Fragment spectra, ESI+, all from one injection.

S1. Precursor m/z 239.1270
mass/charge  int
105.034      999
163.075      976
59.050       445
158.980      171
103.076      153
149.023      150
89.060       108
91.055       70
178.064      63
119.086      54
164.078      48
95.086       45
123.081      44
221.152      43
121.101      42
Fragments: 163.075 C10H11O2+, 105.034 C7H5O+. Ion C13H19O4+, likely [M+H]+ of C13H18O4; structure open. (p = 0.98). Observed at 8.2 min.
Structure candidates for C13H18O4 [M+H]+, most likely first: 0.14 2-[2-(2-methoxyethoxy)ethoxy]-1-phenylethanone, COCCOCCOCC(=O)c1ccccc1 | 0.09 1-(2-hydroxypropoxy)propan-2-yl benzoate, CC(O)COCC(C)OC(=O)c1ccccc1 | 0.77 something else

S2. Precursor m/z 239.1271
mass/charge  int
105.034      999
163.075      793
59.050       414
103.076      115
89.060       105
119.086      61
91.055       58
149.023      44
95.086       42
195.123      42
Fragments: 163.075 C10H11O2+, 119.086 C9H11+, 105.034 C7H5O+, 103.076 C5H11O2+, 89.060 C4H9O2+, 59.050 C3H7O+. Ion C13H19O4+, likely [M+H]+ of C13H18O4; structure open. (p = 0.98). Observed at 7.9 min.
Structure candidates for C13H18O4 [M+H]+, most likely first: 0.14 2-[2-(2-methoxyethoxy)ethoxy]-1-phenylethanone, COCCOCCOCC(=O)c1ccccc1 | 0.09 1-(2-hydroxypropoxy)propan-2-yl benzoate, CC(O)COCC(C)OC(=O)c1ccccc1 | 0.77 something else

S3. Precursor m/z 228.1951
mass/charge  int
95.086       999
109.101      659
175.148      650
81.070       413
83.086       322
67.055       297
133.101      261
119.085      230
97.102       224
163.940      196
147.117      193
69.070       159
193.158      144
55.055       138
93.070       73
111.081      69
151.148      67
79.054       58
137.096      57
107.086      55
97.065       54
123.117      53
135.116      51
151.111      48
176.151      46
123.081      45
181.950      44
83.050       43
Fragments: 175.148 C13H19+, 109.101 C8H13+, 95.086 C7H11+, 83.086 C6H11+, 81.070 C6H9+, 67.055 C5H7+. The ion is C13H26NO2+. Class: Fatty Acyls. (p = 1.00). Observed at 8.7 min.

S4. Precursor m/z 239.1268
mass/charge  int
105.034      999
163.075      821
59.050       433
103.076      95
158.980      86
Peaks explained: 163.075 C10H11O2+, 105.034 C7H5O+. Ion C13H19O4+, likely [M+H]+ of C13H18O4; structure open. (p = 0.99). Observed at 8.6 min.
Structure candidates for C13H18O4 [M+H]+, most likely first: 0.14 2-[2-(2-methoxyethoxy)ethoxy]-1-phenylethanone, COCCOCCOCC(=O)c1ccccc1 | 0.09 1-(2-hydroxypropoxy)propan-2-yl benzoate, CC(O)COCC(C)OC(=O)c1ccccc1 | 0.77 something else

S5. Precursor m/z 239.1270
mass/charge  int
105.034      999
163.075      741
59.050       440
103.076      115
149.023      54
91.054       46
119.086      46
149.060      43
Peaks explained: 163.075 C10H11O2+, 105.034 C7H5O+. Ion C13H19O4+, likely [M+H]+ of C13H18O4; structure open. (p = 0.99). Observed at 8.8 min.
Structure candidates for C13H18O4 [M+H]+, most likely first: 0.14 2-[2-(2-methoxyethoxy)ethoxy]-1-phenylethanone, COCCOCCOCC(=O)c1ccccc1 | 0.09 1-(2-hydroxypropoxy)propan-2-yl benzoate, CC(O)COCC(C)OC(=O)c1ccccc1 | 0.77 something else

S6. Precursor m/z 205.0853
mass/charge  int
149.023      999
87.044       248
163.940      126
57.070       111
Fragments: 149.023 C8H5O3+, 87.044 C4H7O2+, 57.070 C4H9+. The ion is C12H13O3+. (p = 1.00). Observed at 8.5 min.

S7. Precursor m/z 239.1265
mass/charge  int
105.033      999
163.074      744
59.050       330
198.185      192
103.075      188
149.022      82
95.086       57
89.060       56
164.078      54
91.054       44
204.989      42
Assigned ions: 163.074 C10H11O2+, 105.033 C7H5O+, 59.050 C3H7O+. Ion C13H19O4+, likely [M+H]+ of C13H18O4; structure open. (p = 0.98). Observed at 9.2 min.
Structure candidates for C13H18O4 [M+H]+, most likely first: 0.14 2-[2-(2-methoxyethoxy)ethoxy]-1-phenylethanone, COCCOCCOCC(=O)c1ccccc1 | 0.09 1-(2-hydroxypropoxy)propan-2-yl benzoate, CC(O)COCC(C)OC(=O)c1ccccc1 | 0.77 something else

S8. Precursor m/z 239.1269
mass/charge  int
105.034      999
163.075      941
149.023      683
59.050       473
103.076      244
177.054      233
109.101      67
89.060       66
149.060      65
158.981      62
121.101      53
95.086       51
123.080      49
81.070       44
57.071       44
Main product ions: 163.075 C10H11O2+, 105.034 C7H5O+. Ion C13H19O4+, likely [M+H]+ of C13H18O4; structure open. (p = 0.96). Observed at 9.0 min.
Structure candidates for C13H18O4 [M+H]+, most likely first: 0.14 2-[2-(2-methoxyethoxy)ethoxy]-1-phenylethanone, COCCOCCOCC(=O)c1ccccc1 | 0.09 1-(2-hydroxypropoxy)propan-2-yl benzoate, CC(O)COCC(C)OC(=O)c1ccccc1 | 0.77 something else

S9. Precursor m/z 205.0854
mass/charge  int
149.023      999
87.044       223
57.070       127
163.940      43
Fragment formulas: 149.023 C8H5O3+, 87.044 C4H7O2+, 57.070 C4H9+. The ion is C12H13O3+. May be an in-source fragment. (p = 1.00). Observed at 8.3 min.

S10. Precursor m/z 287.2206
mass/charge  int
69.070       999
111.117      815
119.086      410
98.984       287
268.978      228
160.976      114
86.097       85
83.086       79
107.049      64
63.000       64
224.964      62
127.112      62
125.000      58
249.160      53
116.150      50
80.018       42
2,2,4-Trimethyl-1,3-pentadienol diisobutyrate, CC(C)C(=O)OCC(C)(C)C(OC(=O)C(C)C)C(C)C; C16H30O4, [M+H]+. No standard was run. Class: Carboxylic acids and derivatives. (p = 0.92). Observed at 8.4 min.
Structure candidates for C16H30O4 [M+H]+, most likely first: 0.92 2,2,4-Trimethyl-1,3-pentadienol diisobutyrate, CC(C)C(=O)OCC(C)(C)C(OC(=O)C(C)C)C(C)C | 0.08 something else

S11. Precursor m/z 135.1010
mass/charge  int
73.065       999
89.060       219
Assigned ions: 89.060 C4H9O2+, 73.065 C4H9O+. The ion is C6H15O3+. Class: Organooxygen compounds. (p = 1.00). Observed at 8.8 min.

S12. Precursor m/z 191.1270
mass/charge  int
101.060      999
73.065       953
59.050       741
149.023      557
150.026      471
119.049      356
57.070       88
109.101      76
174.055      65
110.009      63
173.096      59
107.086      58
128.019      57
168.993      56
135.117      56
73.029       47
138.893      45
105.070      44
Assigned ions: 101.060 C5H9O2+, 73.065 C4H9O+, 59.050 C3H7O+. Ion C9H19O4+, likely [M+H]+ of C9H18O4; structure open. (p = 0.90). Observed at 7.9 min.
Structure candidates for C9H18O4 [M+H]+, most likely first: 0.07 1-(1-methoxypropan-2-yloxy)propan-2-yl acetate, COCC(C)OCC(C)OC(C)=O | 0.04 3-hydroxybutyl 3-hydroxypentanoate, CCC(O)CC(=O)OCCC(C)O | 0.89 something else

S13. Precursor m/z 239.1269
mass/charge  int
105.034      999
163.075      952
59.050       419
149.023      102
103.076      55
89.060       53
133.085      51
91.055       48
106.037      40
Main product ions: 163.075 C10H11O2+, 105.034 C7H5O+, 59.050 C3H7O+. Ion C13H19O4+, likely [M+H]+ of C13H18O4; structure open. (p = 0.99). Observed at 8.1 min.
Structure candidates for C13H18O4 [M+H]+, most likely first: 0.14 2-[2-(2-methoxyethoxy)ethoxy]-1-phenylethanone, COCCOCCOCC(=O)c1ccccc1 | 0.09 1-(2-hydroxypropoxy)propan-2-yl benzoate, CC(O)COCC(C)OC(=O)c1ccccc1 | 0.77 something else

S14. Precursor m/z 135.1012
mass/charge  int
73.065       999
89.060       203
Fragments: 89.060 C4H9O2+, 73.065 C4H9O+. The ion is C6H15O3+. Class: Organooxygen compounds. (p = 1.00). Observed at 7.9 min.

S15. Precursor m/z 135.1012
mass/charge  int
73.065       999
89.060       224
Peaks explained: 89.060 C4H9O2+, 73.065 C4H9O+. The ion is C6H15O3+. Class: Organooxygen compounds. (p = 1.00). Observed at 9.1 min.

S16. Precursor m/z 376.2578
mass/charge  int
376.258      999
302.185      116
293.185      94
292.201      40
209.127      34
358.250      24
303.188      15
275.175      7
Fragment formulas: 302.185 C17H24N3O2+, 293.185 C16H25N2O3+, 292.201 C16H26N3O2+. The ion is C21H34N3O3+. Class: Benzene and substituted derivatives. (p = 0.93). Observed at 9.0 min.

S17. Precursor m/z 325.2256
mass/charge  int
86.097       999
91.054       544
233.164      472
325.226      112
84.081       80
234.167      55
Losses: C7H8 (toluene) to 233.164. Diagnostic: 91.054 benzyl/tropylium. [M]+ of Denatonium (C21H29N2O); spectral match. CC[N+](CC)(CC(=O)Nc1c(C)cccc1C)Cc1ccccc1. Class: Carboxylic acids and derivatives. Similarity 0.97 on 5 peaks. Observed at 7.9 min.

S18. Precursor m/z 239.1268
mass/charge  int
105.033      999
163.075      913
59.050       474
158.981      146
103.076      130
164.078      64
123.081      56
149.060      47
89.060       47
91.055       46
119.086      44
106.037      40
Fragments: 163.075 C10H11O2+, 105.033 C7H5O+, 103.076 C5H11O2+, 59.050 C3H7O+. Ion C13H19O4+, likely [M+H]+ of C13H18O4; structure open. (p = 0.98). Observed at 8.4 min.
Structure candidates for C13H18O4 [M+H]+, most likely first: 0.14 2-[2-(2-methoxyethoxy)ethoxy]-1-phenylethanone, COCCOCCOCC(=O)c1ccccc1 | 0.09 1-(2-hydroxypropoxy)propan-2-yl benzoate, CC(O)COCC(C)OC(=O)c1ccccc1 | 0.77 something else

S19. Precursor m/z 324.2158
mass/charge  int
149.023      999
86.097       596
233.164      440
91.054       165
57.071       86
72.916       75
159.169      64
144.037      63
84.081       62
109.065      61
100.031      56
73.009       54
Assigned ions: 149.023 C8H5O3+, 91.054 C7H7+. The ion is C18H30NO4+. Class: Benzene and substituted derivatives. (p = 0.98). Observed at 8.4 min.

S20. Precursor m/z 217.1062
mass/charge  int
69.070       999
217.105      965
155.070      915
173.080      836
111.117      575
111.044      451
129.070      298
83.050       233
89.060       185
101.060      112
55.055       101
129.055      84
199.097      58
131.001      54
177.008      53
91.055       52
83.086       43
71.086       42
Fragments: 173.080 C7H10N4Na+, 91.055 C7H7+, 83.086 C6H11+, 83.050 C5H7O+, 69.070 C5H9+, 55.055 C4H7+. Level 4: C9H14N4O | [M+Na]+. Observed at 7.8 min.

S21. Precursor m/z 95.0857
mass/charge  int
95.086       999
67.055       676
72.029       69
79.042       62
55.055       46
The ion is C7H11+. (p = 0.99). Observed at 8.0 min.

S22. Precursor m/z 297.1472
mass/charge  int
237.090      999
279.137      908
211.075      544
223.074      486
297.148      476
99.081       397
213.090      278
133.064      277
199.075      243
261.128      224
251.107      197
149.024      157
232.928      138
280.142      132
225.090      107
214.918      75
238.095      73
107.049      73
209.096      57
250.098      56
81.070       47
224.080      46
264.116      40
Main product ions: 279.137 C19H19O2+, 237.090 C16H13O2+. The ion is C19H21O3+. (p = 1.00). Observed at 7.9 min.

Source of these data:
Listed for the study as a whole: Bacteria, Fungi
Mass spectrometer: Q Exactive Plus
Preparation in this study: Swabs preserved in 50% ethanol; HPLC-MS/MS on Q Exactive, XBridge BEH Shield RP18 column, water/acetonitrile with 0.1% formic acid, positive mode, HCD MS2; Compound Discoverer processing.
Material: building material coupon swab
Setting: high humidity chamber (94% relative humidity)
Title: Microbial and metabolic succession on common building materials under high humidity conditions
Keywords: metabolomics, built environment
Accession: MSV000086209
